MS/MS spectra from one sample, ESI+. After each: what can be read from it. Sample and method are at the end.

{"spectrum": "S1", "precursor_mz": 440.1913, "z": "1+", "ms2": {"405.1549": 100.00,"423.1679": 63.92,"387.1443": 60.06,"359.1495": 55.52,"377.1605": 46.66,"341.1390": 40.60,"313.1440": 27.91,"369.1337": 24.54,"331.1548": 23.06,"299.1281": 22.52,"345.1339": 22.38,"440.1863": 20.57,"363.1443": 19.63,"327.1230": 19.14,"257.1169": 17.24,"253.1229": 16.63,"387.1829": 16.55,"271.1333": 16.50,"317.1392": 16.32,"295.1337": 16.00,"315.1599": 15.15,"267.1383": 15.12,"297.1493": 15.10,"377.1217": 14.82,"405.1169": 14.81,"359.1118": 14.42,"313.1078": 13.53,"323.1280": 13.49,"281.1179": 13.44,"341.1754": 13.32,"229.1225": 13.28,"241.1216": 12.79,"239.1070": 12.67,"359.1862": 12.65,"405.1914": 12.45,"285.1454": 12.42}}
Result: Ion C21H30NO9+, likely [M+NH4]+ of C21H26O9; structure open. Confidence 0.96. Eluted at 5.0 min.
Peaks:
  229.1225: C15H17O2+
  239.1070: C16H15O2+
  267.1383: C18H19O2+
  271.1333: C17H19O3+
  281.1179: C18H17O3+
  295.1337: C19H19O3+
  297.1493: C19H21O3+
  299.1281: C18H19O4+
  313.1078: C18H17O5+
  313.1440: C19H21O4+
  315.1599: C19H23O4+
  317.1392: C18H21O5+
  323.1280: C20H19O4+
  327.1230: C19H19O5+
  331.1548: C19H23O5+
  341.1390: C20H21O5+ (CH9NO4 lost)
  345.1339: C19H21O6+ (C2H9NO3 lost)
  359.1495: C20H23O6+ (CH7NO3 lost)
  363.1443: C19H23O7+ (C2H7NO2 lost)
  369.1337: C21H21O6+ (H9NO3 lost)
  377.1605: C20H25O7+ (CH5NO2 lost)
  387.1443: C21H23O7+ (2 H2O + NH3 lost)
  405.1549: C21H25O8+ (H2O + NH3 lost)

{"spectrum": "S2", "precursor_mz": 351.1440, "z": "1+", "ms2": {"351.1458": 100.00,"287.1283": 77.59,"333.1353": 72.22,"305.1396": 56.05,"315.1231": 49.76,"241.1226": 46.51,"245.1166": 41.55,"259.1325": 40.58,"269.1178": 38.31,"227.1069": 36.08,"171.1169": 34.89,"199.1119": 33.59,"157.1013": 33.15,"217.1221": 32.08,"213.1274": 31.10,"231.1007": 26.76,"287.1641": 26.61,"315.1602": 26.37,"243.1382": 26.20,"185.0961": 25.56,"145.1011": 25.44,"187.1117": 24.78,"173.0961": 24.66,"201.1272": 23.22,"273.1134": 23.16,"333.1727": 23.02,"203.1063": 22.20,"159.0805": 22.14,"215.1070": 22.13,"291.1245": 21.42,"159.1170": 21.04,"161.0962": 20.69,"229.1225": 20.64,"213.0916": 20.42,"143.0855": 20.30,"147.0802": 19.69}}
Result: Ion formula C18H23O7+; adduct and structure open. Confidence 1.00. Eluted at 5.0 min.
Peaks:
  143.0855: C11H11+
  147.0802: C10H11O+
  157.1013: C12H13+
  159.0805: C11H11O+
  159.1170: C12H15+
  161.0962: C11H13O+
  171.1169: C13H15+
  173.0961: C12H13O+
  185.0961: C13H13O+
  187.1117: C13H15O+
  199.1119: C14H15O+
  201.1272: C14H17O+
  203.1063: C13H15O2+
  213.0916: C14H13O2+
  213.1274: C15H17O+
  215.1070: C14H15O2+
  217.1221: C14H17O2+
  227.1069: C15H15O2+
  229.1225: C15H17O2+
  241.1226: C16H17O2+
  243.1382: C16H19O2+
  269.1178: C17H17O3+ (CH6O4 lost)
  273.1134: C16H17O4+ (C2H6O3 lost)
  287.1283: C17H19O4+ (CH2O2 + H2O lost)
  291.1245: C16H19O5+ (C2H4O2 lost)
  305.1396: C17H21O5+ (CH2O2 lost)
  315.1231: C18H19O5+ (2 H2O lost)
  333.1353: C18H21O6+ (H2O lost)
  351.1458: precursor

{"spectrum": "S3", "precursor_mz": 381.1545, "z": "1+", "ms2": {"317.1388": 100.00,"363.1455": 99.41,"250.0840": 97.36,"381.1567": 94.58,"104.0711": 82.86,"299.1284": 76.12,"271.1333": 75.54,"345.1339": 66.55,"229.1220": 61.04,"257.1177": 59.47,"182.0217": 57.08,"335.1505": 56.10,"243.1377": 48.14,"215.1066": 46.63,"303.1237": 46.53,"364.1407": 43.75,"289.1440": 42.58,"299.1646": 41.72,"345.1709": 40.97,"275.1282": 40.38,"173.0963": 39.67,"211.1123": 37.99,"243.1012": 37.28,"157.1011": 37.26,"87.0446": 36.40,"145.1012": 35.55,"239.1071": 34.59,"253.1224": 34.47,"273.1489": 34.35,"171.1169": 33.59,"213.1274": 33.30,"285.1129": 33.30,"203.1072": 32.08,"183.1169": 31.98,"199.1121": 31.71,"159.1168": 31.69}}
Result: Ion C19H25O8+, likely [M+H]+ of C19H24O8; structure open. Confidence 0.97. Eluted at 5.0 min.
Peaks:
  87.0446: C4H7O2+
  157.1011: C12H13+
  159.1168: C12H15+
  171.1169: C13H15+
  173.0963: C12H13O+
  182.0217: C8H6O5+•
  183.1169: C14H15+
  199.1121: C14H15O+
  203.1072: C13H15O2+
  211.1123: C15H15O+
  213.1274: C15H17O+
  215.1066: C14H15O2+
  229.1220: C15H17O2+
  239.1071: C16H15O2+
  243.1377: C16H19O2+
  250.0840: C13H14O5+•
  253.1224: C17H17O2+
  257.1177: C16H17O3+
  271.1333: C17H19O3+
  273.1489: C17H21O3+
  275.1282: C16H19O4+
  285.1129: C17H17O4+ (C2H8O4 lost)
  289.1440: C17H21O4+ (C2H4O4 lost)
  299.1284: C18H19O4+ (CH6O4 lost)
  303.1237: C17H19O5+ (C2H6O3 lost)
  317.1388: C18H21O5+ (CH2O2 + H2O lost)
  335.1505: C18H23O6+ (CH2O2 lost)
  345.1339: C19H21O6+ (2 H2O lost)
  363.1455: C19H23O7+ (H2O lost)
  381.1567: precursor

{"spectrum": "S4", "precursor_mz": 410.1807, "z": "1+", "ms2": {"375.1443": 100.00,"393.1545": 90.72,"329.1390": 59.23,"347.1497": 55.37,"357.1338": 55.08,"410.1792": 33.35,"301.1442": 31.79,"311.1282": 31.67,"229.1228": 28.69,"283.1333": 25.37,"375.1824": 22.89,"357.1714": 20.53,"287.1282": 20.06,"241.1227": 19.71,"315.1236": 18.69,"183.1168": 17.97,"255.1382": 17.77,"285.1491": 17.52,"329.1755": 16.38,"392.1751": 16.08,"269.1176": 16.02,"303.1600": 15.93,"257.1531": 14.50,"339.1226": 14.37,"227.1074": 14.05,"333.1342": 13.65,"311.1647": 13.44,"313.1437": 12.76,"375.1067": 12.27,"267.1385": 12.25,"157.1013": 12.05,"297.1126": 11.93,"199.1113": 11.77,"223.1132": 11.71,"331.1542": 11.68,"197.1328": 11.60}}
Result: Ion C20H28NO8+, likely [M+NH4]+ of C20H24O8; structure open. Confidence 0.97. Eluted at 5.1 min.
Peaks:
  157.1013: C12H13+
  183.1168: C14H15+
  197.1328: C15H17+
  223.1132: C16H15O+
  227.1074: C15H15O2+
  229.1228: C15H17O2+
  241.1227: C16H17O2+
  255.1382: C17H19O2+
  267.1385: C18H19O2+
  269.1176: C17H17O3+
  283.1333: C18H19O3+
  285.1491: C18H21O3+
  287.1282: C17H19O4+
  297.1126: C18H17O4+
  301.1442: C18H21O4+
  303.1600: C18H23O4+
  311.1282: C19H19O4+ (CH9NO4 lost)
  313.1437: C19H21O4+ (CH7NO4 lost)
  315.1236: C18H19O5+ (C2H9NO3 lost)
  329.1390: C19H21O5+ (CH7NO3 lost)
  331.1542: C19H23O5+ (CH5NO3 lost)
  333.1342: C18H21O6+ (C2H7NO2 lost)
  339.1226: C20H19O5+ (H9NO3 lost)
  347.1497: C19H23O6+ (CH5NO2 lost)
  357.1338: C20H21O6+ (2 H2O + NH3 lost)
  375.1443: C20H23O7+ (H2O + NH3 lost)
  393.1545: C20H25O8+ (NH3 lost)
  410.1792: precursor

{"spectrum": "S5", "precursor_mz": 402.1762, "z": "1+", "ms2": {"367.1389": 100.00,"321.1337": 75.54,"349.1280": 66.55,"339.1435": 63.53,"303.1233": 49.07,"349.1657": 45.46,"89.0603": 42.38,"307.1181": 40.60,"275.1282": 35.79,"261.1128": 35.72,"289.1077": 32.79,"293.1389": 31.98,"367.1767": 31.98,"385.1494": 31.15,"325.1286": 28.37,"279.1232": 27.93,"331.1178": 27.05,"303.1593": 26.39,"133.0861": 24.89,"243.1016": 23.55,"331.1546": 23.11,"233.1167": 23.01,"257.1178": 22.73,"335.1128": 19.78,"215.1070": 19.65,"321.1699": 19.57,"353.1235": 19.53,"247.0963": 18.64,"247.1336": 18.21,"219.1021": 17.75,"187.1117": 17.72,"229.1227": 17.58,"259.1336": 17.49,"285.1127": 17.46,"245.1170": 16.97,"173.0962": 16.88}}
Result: Ion C18H28NO9+, likely [M+NH4]+ of C18H24O9; structure open. Confidence 0.96. Eluted at 5.1 min.
Peaks:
  89.0603: C4H9O2+
  173.0962: C12H13O+
  187.1117: C13H15O+
  215.1070: C14H15O2+
  219.1021: C13H15O3+
  229.1227: C15H17O2+
  243.1016: C15H15O3+
  245.1170: C15H17O3+
  247.1336: C15H19O3+
  257.1178: C16H17O3+
  259.1336: C16H19O3+
  261.1128: C15H17O4+
  275.1282: C16H19O4+
  279.1232: C15H19O5+
  285.1127: C17H17O4+
  289.1077: C16H17O5+
  293.1389: C16H21O5+
  303.1233: C17H19O5+ (CH9NO4 lost)
  307.1181: C16H19O6+ (C2H9NO3 lost)
  321.1337: C17H21O6+ (CH7NO3 lost)
  325.1286: C16H21O7+ (C2H7NO2 lost)
  331.1178: C18H19O6+ (H9NO3 lost)
  335.1128: C17H19O7+ (CH9NO2 lost)
  353.1235: C17H21O8+ (CH7NO lost)
  367.1389: C18H23O8+ (H2O + NH3 lost)
  385.1494: C18H25O9+ (NH3 lost)

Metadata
Source given for the study: environmental samples
MS platform: Q Exactive
Preparation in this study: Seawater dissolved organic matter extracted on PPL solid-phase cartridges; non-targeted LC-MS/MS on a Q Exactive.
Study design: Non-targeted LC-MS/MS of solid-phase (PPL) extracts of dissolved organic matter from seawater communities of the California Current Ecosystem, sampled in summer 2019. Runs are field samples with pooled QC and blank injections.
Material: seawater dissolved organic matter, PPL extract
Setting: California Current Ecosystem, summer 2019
Extract: PPL solid-phase extraction
Data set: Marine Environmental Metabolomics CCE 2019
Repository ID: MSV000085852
